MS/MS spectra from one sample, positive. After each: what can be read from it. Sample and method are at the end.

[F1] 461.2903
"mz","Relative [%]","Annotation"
"99.044","39","C5H7O2+"
"101.060","17","C5H9O2+"
"121.101","13",""
"127.039","15","C6H7O3+"
"145.101","16","C11H13+"
"269.190","16","C19H25O+ (C8H16O5 lost)"
"287.201","100","C19H27O2+ (C8H14O4 lost)"
"317.247","15","C21H33O2+ (C6H8O4 lost)"
"443.278","60","C27H39O5+ (H2O lost)"
"461.288","45","C27H41O6+ (precursor)"
ID: The ion is C27H41O6+. Observed at 5.4 min.

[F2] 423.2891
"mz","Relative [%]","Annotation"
"69.070","16","C5H9+"
"81.070","15","C6H9+"
"95.086","15","C7H11+"
"107.086","14","C8H11+"
"121.101","14",""
"123.117","17","C9H15+"
"264.160","13",""
"299.164","22","C19H23O3+ (C9H16 lost)"
"353.211","41","C23H29O3+ (C5H10 lost)"
"423.290","100","C28H39O3+ (precursor)"
ID: Best ion formula, uncertain: C28H39O3+. Observed at 5.4 min.

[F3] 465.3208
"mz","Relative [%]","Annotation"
"85.065","15","C5H9O+"
"121.101","17",""
"125.096","15","C8H13O+"
"145.101","16","C11H13+"
"173.133","17","C13H17+"
"269.190","21",""
"287.201","99","C19H27O2+ (C8H18O4 lost)"
"305.211","100","C19H29O3+ (C8H16O3 lost)"
"447.311","46","C27H43O5+ (H2O lost)"
"465.322","25","C27H45O6+ (precursor)"
ID: The ion is C27H45O6+. Likely class: Steroids and steroid derivatives. Observed at 5.4 min.

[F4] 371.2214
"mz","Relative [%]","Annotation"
"145.101","13","C11H13+"
"147.065","12","C6H11O4+"
"211.148","40","C16H19+ (C7H12O4 lost)"
"223.148","49","C17H19+ (C6H12O4 lost)"
"239.143","14","C17H19O+ (C6H12O3 lost)"
"249.164","12","C19H21+ (C4H10O4 lost)"
"275.178","14",""
"281.190","14","C20H25O+ (C3H6O3 lost)"
"293.190","100","C21H25O+ (C2H6O3 lost)"
"371.220","65","C23H31O4+ (precursor)"
ID: The ion is C23H31O4+. Likely class: Steroids and steroid derivatives. Observed at 5.4 min.

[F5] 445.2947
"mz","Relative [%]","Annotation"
"85.065","14","C5H9O+"
"113.060","11","C6H9O2+"
"143.086","13","C11H11+"
"191.107","11","C12H15O2+"
"267.174","17","C19H23O+ (C8H18O4 lost)"
"285.185","100","C19H25O2+ (C8H16O3 lost)"
"286.189","13",""
"409.273","11","C27H37O3+ (2 H2O lost)"
"427.284","30","C27H39O4+ (H2O lost)"
"445.297","12","C27H41O5+ (precursor)"
ID: The ion is C27H41O5+. Likely class: Steroids and steroid derivatives. Observed at 5.4 min.

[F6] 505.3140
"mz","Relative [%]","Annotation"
"95.086","2","C7H11+"
"107.086","3","C8H11+"
"109.101","2","C8H13+"
"121.101","3",""
"125.096","8","C8H13O+"
"135.117","2","C10H15+"
"143.107","3","C8H15O2+"
"487.302","43","C27H44NaO6+ (H2O lost)"
"488.306","7",""
"505.314","100","C27H46NaO7+ (precursor)"
ID: Ion C27H46NaO7+, likely [M+Na]+ of C27H46O7; structure open. Likely class: Steroids and steroid derivatives. Observed at 5.4 min.

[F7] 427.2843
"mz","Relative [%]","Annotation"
"85.065","23","C5H9O+"
"113.060","13","C6H9O2+"
"143.086","26","C11H11+"
"171.117","10","C13H15+"
"249.164","11","C19H21+ (C8H18O4 lost)"
"267.174","21","C19H23O+ (C8H16O3 lost)"
"285.185","100","C19H25O2+ (C8H14O2 lost)"
"286.189","13",""
"409.273","11","C27H37O3+ (H2O lost)"
"427.283","41","C27H39O4+ (precursor)"
ID: The ion is C27H39O4+. Observed at 5.4 min.

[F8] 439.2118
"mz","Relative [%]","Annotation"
"69.070","48","C5H9+"
"107.049","19","C7H7O+"
"121.101","26",""
"163.112","23","C11H15O+"
"173.060","20","C11H9O2+"
"174.068","25","C11H10O2+•"
"277.106","17","C15H17O5+ (C11H14O lost)"
"351.195","16","C23H27O3+ (C3H4O3 lost)"
"367.226","29","C24H31O3+ (C2O3 lost)"
"439.211","100","C26H31O6+ (precursor)"
ID: The ion is C26H31O6+. Observed at 5.4 min.

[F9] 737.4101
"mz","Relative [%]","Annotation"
"85.028","14","C4H5O2+"
"103.039","14","C4H7O3+"
"127.039","27","C6H7O3+"
"145.050","16","C6H9O4+"
"147.117","16","C11H15+"
"253.195","100","C19H25+"
"271.206","17","C19H27O+"
"283.242","14","C21H31+"
"395.294","32","C27H39O2+"
"413.305","36","C27H41O3+"
ID: The ion is C39H61O13+. Likely class: Steroids and steroid derivatives. Observed at 5.4 min.

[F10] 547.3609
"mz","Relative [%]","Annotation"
"225.110","1","C10H18NaO4+"
"345.239","1","C20H34NaO3+"
"363.250","1","C20H36NaO4+ (C10H16O3 lost)"
"405.260","1","C22H38NaO5+ (C8H14O2 lost)"
"463.303","1","C25H44NaO6+ (C5H8O lost)"
"517.350","2","C29H50NaO6+ (CH2O lost)"
"529.350","11","C30H50NaO6+ (H2O lost)"
"530.354","2",""
"547.360","100","C30H52NaO7+ (precursor)"
ID: The ion is C30H52NaO7+. Likely class: Prenol lipids. Observed at 5.4 min.

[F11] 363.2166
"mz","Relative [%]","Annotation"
"81.070","24","C6H9+"
"95.085","29","C7H11+"
"107.086","27","C8H11+"
"123.044","59","C7H7O2+"
"205.159","26","C14H21O+ (C7H10O4 lost)"
"223.169","41","C14H23O2+ (C7H8O3 lost)"
"309.185","38","C21H25O2+ (3 H2O lost)"
"327.195","52","C21H27O3+ (2 H2O lost)"
"345.206","79","C21H29O4+ (H2O lost)"
"363.216","100","C21H31O5+ (precursor)"
ID: Ion C21H31O5+, likely [M+H]+ of C21H30O5; structure open. Observed at 5.4 min.
Possible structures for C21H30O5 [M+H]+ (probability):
- Tricycloalternarene K, CC(CCCC(C)C1=CCC2(C)OC3=C(CC12)C(=O)CCC3O)C(=O)O 8%
- CC(CCCC(C)C1=CCC2(C)OC3=C(CC12)C(=O)C(O)CC3)C(=O)O 4%
- CC(C=O)=CCCC(C)C1=CCC(C)(O)C1CC1=C(O)CCC(O)C1=O 3%
- not listed 85%

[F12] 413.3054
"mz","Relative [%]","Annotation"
"109.101","13","C8H13+"
"147.117","13","C11H15+"
"157.101","11","C12H13+"
"159.117","10","C12H15+"
"214.107","16",""
"253.195","100","C19H25+ (C8H16O3 lost)"
"254.199","16",""
"271.206","10","C19H27O+ (C8H14O2 lost)"
"395.295","30","C27H39O2+ (H2O lost)"
"413.310","34","C27H41O3+ (precursor)"
ID: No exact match. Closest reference: diosgenin, CC1CCC2(OC1)OC1CC3C4CC=C5CC(O)CCC5(C)C4CCC3(C)C1C2C ([M+H-H2O]+ 397.3101), shifted by +15.9949 (+O). Ion formula C27H41O3+. The link is tentative. Possibly an in-source product of F9. Observed at 5.4 min.

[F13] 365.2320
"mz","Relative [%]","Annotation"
"137.060","11","C8H9O2+"
"141.055","8","C7H9O3+"
"149.132","8","C11H17+"
"151.075","9","C9H11O2+"
"177.091","8","C11H13O2+ (C10H20O3 lost)"
"179.070","28","C10H11O3+ (C11H22O2 lost)"
"197.081","100","C10H13O4+ (C11H20O lost)"
"198.084","7",""
"198.112","13",""
"215.091","11","C10H15O5+ (C11H18 lost)"
ID: Ion C21H33O5+, likely [M+H]+ of C21H32O5; structure open. Observed at 5.4 min.
Possible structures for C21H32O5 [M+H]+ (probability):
- CC(C)=CCCC(C)=CC1CC(C)(O)C(CC2=C(O)CCC(O)C2=O)O1 22%
- not listed 78%

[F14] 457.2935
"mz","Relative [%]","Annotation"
"69.070","50","C5H9+"
"81.070","66","C6H9+"
"95.086","80","C7H11+"
"107.086","72","C8H11+"
"109.101","100","C8H13+"
"121.101","73",""
"123.117","79","C9H15+"
"127.112","72","C8H15O+"
"439.282","59",""
"457.294","81","C28H41O5+ (precursor)"
ID: The ion is C28H41O5+. Observed at 5.4 min.

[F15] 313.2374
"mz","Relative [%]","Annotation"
"81.070","50","C6H9+"
"95.086","56","C7H11+"
"109.101","36","C8H13+"
"121.101","39",""
"135.117","35","C10H15+ (C8H18O4 lost)"
"211.148","100","C16H19+ (C2H14O4 lost)"
"265.195","39",""
"273.076","97",""
"277.217","56","C18H29O2+ (2 H2O lost)"
"295.201","44",""
ID: The ion is C18H33O4+. Observed at 5.5 min.

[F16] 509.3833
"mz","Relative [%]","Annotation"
"71.049","35","C4H7O+"
"81.070","29","C6H9+"
"95.086","32","C7H11+"
"107.086","41","C8H11+"
"109.101","43","C8H13+"
"121.101","32",""
"125.096","91","C8H13O+"
"127.112","100","C8H15O+"
"147.117","29","C11H15+"
"155.107","64","C9H15O2+"
ID: Ion C30H53O6+, likely [M+H]+ of C30H52O6; structure open. Likely class: Prenol lipids. Observed at 5.5 min.

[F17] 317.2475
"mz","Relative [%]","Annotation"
"62.060","14",""
"81.070","16","C6H9+"
"95.086","17","C7H11+"
"107.086","13","C8H11+"
"109.101","15","C8H13+"
"121.101","22",""
"123.117","13","C9H15+ (C12H18O2 lost)"
"135.117","19","C10H15+ (C11H18O2 lost)"
"203.180","15","C15H23+ (C6H10O2 lost)"
"317.247","100","C21H33O2+ (precursor)"
ID: The ion is C21H33O2+. Observed at 5.5 min.

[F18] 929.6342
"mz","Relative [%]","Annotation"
"269.190","13","C19H25O+"
"287.200","73","C19H27O2+"
"288.204","9",""
"305.211","94","C19H29O3+"
"306.214","11",""
"389.268","12","C24H37O4+"
"447.310","60","C27H43O5+"
"448.314","9",""
"465.321","100","C27H45O6+"
"466.324","17",""
ID: The ion is C54H89O12+. Likely class: Steroids and steroid derivatives. Observed at 5.5 min.

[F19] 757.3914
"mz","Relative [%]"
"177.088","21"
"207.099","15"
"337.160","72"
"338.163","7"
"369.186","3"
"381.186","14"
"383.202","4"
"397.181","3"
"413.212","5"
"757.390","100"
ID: Not annotated. Observed at 5.5 min.

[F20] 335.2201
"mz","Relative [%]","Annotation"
"81.070","9","C6H9+"
"93.070","6","C7H9+"
"95.086","13","C7H11+"
"107.086","10","C8H11+"
"109.101","10","C8H13+"
"119.086","6","C9H11+"
"121.101","11",""
"238.971","6",""
"257.081","6",""
"335.220","100","C20H31O4+ (precursor)"
ID: The ion is C20H31O4+. Observed at 5.5 min.

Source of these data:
Sample origin: Alternaria
MS platform: Q Exactive
This injection: material: fungal culture extract; time: 3 weeks; method: C18 reverse phase, positive ESI, Q Exactive; extract: ethyl acetate
Study: Chemical and Genetic Fungal Diversity
Tags: LCMS, ALTERNARIA
